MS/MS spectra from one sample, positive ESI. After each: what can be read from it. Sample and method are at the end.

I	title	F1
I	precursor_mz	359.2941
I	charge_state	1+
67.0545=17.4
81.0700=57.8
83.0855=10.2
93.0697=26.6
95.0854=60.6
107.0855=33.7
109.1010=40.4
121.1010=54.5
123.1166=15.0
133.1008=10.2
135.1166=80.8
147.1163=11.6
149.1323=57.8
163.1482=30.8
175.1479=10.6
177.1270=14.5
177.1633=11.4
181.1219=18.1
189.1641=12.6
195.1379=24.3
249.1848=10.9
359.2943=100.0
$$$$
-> Peaks explained: 135.1166 C10H15+, 95.0854 C7H11+. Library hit: Lithocholic acid; C24H40O3; [M+H-H2O]+; CC(CCC(=O)O)C1CCC2C3CCC4CC(O)CCC4(C)C3CCC12C. Belongs to Lipids and lipid-like molecules > Steroids and steroid derivatives. Retention 396 s.

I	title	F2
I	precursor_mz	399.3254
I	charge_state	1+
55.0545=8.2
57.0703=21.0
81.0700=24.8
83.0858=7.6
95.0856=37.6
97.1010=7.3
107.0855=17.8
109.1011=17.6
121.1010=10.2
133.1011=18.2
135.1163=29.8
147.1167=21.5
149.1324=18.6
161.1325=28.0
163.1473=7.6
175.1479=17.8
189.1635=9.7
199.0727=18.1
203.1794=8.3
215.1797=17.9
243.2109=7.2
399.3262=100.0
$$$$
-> Assigned ions: 161.1325 C12H17+, 135.1163 C10H15+, 95.0856 C7H11+. Likely formula C27H46O4 ([M+H-2H2O]+, ion C27H43O2+). Class: Steroids and steroid derivatives. Retention 401 s.
Possible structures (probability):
3beta,7beta-Dihydroxy-5beta-cholestan-26-oic acid, CC(CCCC(C)C1CCC2C3C(O)CC4CC(O)CCC4(C)C3CCC12C)C(=O)O as [M+H-2H2O]+, p=0.20
3-hydroxy-5-cholestenoic acid, CC(CCCC(C)C1CCC2C3CC=C4CC(O)CCC4(C)C3CCC12C)C(=O)O as [M+H-H2O]+, p=0.20
not listed, p=0.60

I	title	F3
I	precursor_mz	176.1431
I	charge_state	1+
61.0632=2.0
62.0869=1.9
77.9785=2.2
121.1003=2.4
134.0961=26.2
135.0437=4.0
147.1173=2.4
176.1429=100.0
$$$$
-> Peaks explained: 147.1173 C11H15+, 134.0961 C9H12N+, 121.1003 C9H13+. Ion formula C12H18N+; adduct and structure open. Retention 423 s.

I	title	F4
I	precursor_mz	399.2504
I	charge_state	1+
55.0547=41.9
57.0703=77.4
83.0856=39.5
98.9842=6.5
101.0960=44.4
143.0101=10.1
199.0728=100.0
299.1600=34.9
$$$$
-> Fragment formulas: 199.0728 C6H16O5P+, 101.0960 C6H13O+, 57.0703 C4H9+. Tri(butoxyethyl)phosphate, CCCCOCCOP(=O)(OCCOCCCC)OCCOCCCC; C18H39O7P, [M+H]+. No standard was run. Class: Organic phosphoric acids and derivatives. Retention 391 s.
Possible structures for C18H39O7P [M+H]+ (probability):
Tri(butoxyethyl)phosphate, CCCCOCCOP(=O)(OCCOCCCC)OCCOCCCC, p=0.97
not listed, p=0.03

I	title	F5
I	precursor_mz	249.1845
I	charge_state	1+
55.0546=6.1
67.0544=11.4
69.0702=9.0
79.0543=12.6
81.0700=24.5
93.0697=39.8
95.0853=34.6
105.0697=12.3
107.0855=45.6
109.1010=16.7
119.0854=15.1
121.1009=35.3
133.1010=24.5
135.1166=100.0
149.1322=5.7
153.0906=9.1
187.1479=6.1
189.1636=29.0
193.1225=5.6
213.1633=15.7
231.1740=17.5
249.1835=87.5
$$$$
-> Fragments: 135.1166 C10H15+, 107.0855 C8H11+. Ion formula C16H25O2+; adduct and structure open. Retention 403 s.

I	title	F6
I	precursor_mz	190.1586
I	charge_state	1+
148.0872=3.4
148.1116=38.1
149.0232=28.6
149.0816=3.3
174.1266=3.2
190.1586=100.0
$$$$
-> Assigned ions: 174.1266 C12H16N+, 148.1116 C10H14N+. Ion formula C13H20N+; adduct and structure open. Retention 436 s.
Possible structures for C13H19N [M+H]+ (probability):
3,3-dimethyl-6-propan-2-yl-1,2-dihydroindole, CC(C)c1ccc2c(c1)NCC2(C)C, p=0.04
2-methyl-8-propan-2-yl-1,2,3,4-tetrahydroquinoline, CC1CCc2cccc(C(C)C)c2N1, p=0.04
3,3-dimethyl-7-propan-2-yl-1,2-dihydroindole, CC(C)c1cccc2c1NCC2(C)C, p=0.04
not listed, p=0.88

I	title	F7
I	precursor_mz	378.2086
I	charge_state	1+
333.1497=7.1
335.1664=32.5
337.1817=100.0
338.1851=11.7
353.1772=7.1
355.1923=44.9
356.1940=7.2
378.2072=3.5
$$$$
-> No annotation. Retention 417 s.

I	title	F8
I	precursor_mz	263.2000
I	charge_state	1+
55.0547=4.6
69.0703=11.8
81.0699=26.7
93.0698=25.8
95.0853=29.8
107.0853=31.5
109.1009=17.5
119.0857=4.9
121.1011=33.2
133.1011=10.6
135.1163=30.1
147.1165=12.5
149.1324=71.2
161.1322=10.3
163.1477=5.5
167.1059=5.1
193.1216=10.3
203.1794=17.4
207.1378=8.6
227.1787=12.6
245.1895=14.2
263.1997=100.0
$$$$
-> Ion formula C17H27O2+; adduct and structure open. Retention 404 s.

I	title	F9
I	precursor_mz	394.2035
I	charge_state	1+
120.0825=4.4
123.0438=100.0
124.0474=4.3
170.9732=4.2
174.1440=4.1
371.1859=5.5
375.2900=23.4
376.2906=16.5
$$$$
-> No annotation. Retention 431 s.

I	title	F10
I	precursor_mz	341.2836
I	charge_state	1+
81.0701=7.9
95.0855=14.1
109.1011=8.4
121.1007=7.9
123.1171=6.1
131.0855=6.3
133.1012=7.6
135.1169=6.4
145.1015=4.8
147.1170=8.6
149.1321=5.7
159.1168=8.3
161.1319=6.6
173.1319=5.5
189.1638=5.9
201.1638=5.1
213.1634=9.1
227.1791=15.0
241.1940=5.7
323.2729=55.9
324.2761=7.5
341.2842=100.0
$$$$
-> Peaks explained: 323.2729 C24H35+, 227.1791 C17H23+, 213.1634 C16H21+, 147.1170 C11H15+, 109.1011 C8H13+, 95.0855 C7H11+. Ion formula C24H37O+; adduct and structure open. Retention 396 s.
Possible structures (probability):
CC(CCC=O)C1CCC2C3CCC4CC(O)CCC4(C)C3=CCC12C as [M+H-H2O]+, p=0.04
CC(=O)CCCC1CCC2C3CC=C4CC(O)CCC4(C)C3CCC12C as [M+H-H2O]+, p=0.03
Lithocholic acid, CC(CCC(=O)O)C1CCC2C3CCC4CC(O)CCC4(C)C3CCC12C as [M+H-2H2O]+, p=0.03
not listed, p=0.90

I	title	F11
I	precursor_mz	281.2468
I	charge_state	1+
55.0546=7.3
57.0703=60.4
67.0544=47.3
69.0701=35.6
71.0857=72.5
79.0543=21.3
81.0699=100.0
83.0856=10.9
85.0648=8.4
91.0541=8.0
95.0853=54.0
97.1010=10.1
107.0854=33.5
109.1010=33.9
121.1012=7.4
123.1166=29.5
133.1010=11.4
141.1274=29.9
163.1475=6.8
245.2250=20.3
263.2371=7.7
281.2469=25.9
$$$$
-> Peaks explained: 95.0853 C7H11+, 81.0699 C6H9+, 71.0857 C5H11+, 69.0701 C5H9+, 67.0544 C5H7+, 57.0703 C4H9+. Ion formula C18H33O2+; adduct and structure open. Class: Fatty Acyls. Retention 429 s.

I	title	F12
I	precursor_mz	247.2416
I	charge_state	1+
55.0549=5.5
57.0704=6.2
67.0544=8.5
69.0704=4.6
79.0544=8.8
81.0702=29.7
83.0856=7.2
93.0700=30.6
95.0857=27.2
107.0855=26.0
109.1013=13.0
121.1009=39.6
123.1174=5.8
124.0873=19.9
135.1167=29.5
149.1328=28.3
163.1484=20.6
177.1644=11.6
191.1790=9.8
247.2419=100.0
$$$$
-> Fragments: 121.1009 C9H13+, 93.0700 C7H9+, 81.0702 C6H9+. Ion formula C18H31+; adduct and structure open. Retention 412 s.

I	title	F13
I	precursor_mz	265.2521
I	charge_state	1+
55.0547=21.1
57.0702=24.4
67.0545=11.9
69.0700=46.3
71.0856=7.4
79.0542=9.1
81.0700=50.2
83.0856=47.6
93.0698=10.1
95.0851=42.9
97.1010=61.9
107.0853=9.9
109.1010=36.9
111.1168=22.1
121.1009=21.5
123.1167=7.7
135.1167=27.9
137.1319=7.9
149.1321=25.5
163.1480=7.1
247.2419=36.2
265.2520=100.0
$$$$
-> Assigned ions: 97.1010 C7H13+, 83.0856 C6H11+, 81.0700 C6H9+, 69.0700 C5H9+. C18H34O2, seen as [M+H-H2O]+: FA 18:1. (fatty acid). Retention 411 s.

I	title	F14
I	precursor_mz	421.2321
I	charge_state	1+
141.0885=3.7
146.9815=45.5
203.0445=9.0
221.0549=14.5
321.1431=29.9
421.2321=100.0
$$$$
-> Likely formula C18H39O7P ([M+Na]+, ion C18H39NaO7P+). Retention 392 s.
Possible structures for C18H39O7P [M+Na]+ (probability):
Tri(butoxyethyl)phosphate, CCCCOCCOP(=O)(OCCOCCCC)OCCOCCCC, p=0.17
not listed, p=0.83

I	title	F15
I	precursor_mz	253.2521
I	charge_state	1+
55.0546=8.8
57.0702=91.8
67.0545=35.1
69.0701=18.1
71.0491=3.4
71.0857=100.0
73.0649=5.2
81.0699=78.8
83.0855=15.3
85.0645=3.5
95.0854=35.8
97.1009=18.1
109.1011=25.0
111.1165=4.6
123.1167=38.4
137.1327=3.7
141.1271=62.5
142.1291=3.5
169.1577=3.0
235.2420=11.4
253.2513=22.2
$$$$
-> Peaks explained: 141.1271 C9H17O+, 81.0699 C6H9+, 71.0857 C5H11+, 57.0702 C4H9+. Ion formula C17H33O+; adduct and structure open. Class: Fatty Acyls. Retention 430 s.

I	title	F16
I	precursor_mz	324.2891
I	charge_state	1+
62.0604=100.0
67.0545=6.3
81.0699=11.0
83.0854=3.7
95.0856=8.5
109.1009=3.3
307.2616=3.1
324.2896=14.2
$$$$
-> Fragments: 95.0856 C7H11+, 81.0699 C6H9+, 67.0545 C5H7+, 62.0604 C2H8NO+. [M+H]+ of NAE 18:2, C20H37NO2. Retention 418 s.

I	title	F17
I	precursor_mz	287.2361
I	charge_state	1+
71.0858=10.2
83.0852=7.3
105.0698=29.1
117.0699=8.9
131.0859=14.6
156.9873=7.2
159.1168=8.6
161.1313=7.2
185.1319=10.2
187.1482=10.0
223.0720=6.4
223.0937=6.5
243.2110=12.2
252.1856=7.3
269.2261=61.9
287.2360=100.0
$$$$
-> Assigned ions: 269.2261 C20H29+, 243.2110 C18H27+, 131.0859 C10H11+, 105.0698 C8H9+. Ion formula C20H31O+; adduct and structure open. Class: Fatty Acyls. Retention 469 s.

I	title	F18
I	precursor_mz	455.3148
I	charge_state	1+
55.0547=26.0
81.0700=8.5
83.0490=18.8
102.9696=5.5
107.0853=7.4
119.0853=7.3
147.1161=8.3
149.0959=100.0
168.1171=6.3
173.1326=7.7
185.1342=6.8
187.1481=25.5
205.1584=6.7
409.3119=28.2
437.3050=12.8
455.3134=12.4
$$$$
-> Main product ions: 149.0959 C10H13O+, 55.0547 C4H7+. Ion formula C29H43O4+; adduct and structure open. Retention 388 s.

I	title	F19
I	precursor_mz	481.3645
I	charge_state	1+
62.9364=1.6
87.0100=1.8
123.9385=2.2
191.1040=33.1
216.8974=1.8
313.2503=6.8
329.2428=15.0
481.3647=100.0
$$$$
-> Unassigned. Retention 454 s.

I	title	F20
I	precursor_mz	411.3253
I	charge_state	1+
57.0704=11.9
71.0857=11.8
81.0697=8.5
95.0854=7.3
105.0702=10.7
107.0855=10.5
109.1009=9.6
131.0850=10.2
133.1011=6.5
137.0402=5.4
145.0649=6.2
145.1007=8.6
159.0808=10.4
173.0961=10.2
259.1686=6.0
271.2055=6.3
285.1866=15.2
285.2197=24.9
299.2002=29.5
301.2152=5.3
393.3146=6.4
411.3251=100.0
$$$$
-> Peaks explained: 299.2002 C20H27O2+, 57.0704 C4H9+. Ion formula C28H43O2+; adduct and structure open. Retention 420 s.

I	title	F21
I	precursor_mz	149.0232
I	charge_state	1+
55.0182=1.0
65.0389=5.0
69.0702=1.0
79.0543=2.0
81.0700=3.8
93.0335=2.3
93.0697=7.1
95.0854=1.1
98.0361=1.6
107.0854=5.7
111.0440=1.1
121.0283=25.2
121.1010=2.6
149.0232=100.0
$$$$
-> Fragments: 121.0283 C7H5O2+, 65.0389 C5H5+. Ion formula C8H5O3+; adduct and structure open. Retention 403 s.

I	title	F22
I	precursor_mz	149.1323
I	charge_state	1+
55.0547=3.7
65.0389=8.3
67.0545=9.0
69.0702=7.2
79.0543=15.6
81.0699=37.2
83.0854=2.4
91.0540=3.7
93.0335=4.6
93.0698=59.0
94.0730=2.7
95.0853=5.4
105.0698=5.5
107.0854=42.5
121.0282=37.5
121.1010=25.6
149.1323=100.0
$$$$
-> Assigned ions: 121.1010 C9H13+, 107.0854 C8H11+, 93.0698 C7H9+, 81.0699 C6H9+, 79.0543 C6H7+, 67.0545 C5H7+. Ion formula C11H17+; adduct and structure open. Retention 404 s.

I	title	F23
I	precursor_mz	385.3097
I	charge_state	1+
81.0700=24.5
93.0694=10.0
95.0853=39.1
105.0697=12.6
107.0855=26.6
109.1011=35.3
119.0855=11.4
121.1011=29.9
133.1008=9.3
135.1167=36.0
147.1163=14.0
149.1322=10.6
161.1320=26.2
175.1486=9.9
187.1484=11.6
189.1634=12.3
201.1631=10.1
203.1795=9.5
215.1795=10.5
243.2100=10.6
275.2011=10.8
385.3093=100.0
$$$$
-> Fragments: 161.1320 C12H17+, 135.1167 C10H15+, 121.1011 C9H13+, 109.1011 C8H13+, 107.0855 C8H11+, 95.0853 C7H11+. Ion formula C26H41O2+; adduct and structure open. Class: Steroids and steroid derivatives. Retention 425 s.

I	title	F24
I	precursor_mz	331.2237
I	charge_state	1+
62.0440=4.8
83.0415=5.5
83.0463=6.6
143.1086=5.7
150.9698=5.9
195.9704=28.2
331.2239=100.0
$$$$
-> Not annotated. Retention 450 s.

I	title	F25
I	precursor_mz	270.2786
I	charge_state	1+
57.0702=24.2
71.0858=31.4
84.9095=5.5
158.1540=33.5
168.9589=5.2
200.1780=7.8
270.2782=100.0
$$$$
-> Main product ions: 158.1540 C9H20NO+, 71.0858 C5H11+, 57.0702 C4H9+. Likely formula C17H35NO ([M+H]+, ion C17H36NO+). Retention 470 s.
Possible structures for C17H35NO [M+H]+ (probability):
N,N-bis(2-ethylhexyl)formamide, CCCCC(CC)CN(C=O)CC(CC)CCCC, p=0.28
N,N-dioctylformamide, CCCCCCCCN(C=O)CCCCCCCC, p=0.06
N-octylnonanamide, CCCCCCCCNC(=O)CCCCCCCC, p=0.04
not listed, p=0.62

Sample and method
Sample origin: Rattus norvegicus
Instrument: Q Exactive
Method: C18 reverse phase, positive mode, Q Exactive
Setting: site NY
Extract: 50% MeOH
Material: cecum
Title: CMI - SEED - Cecum Metabolomics
Keywords: rat, cecum, SEED, CMI
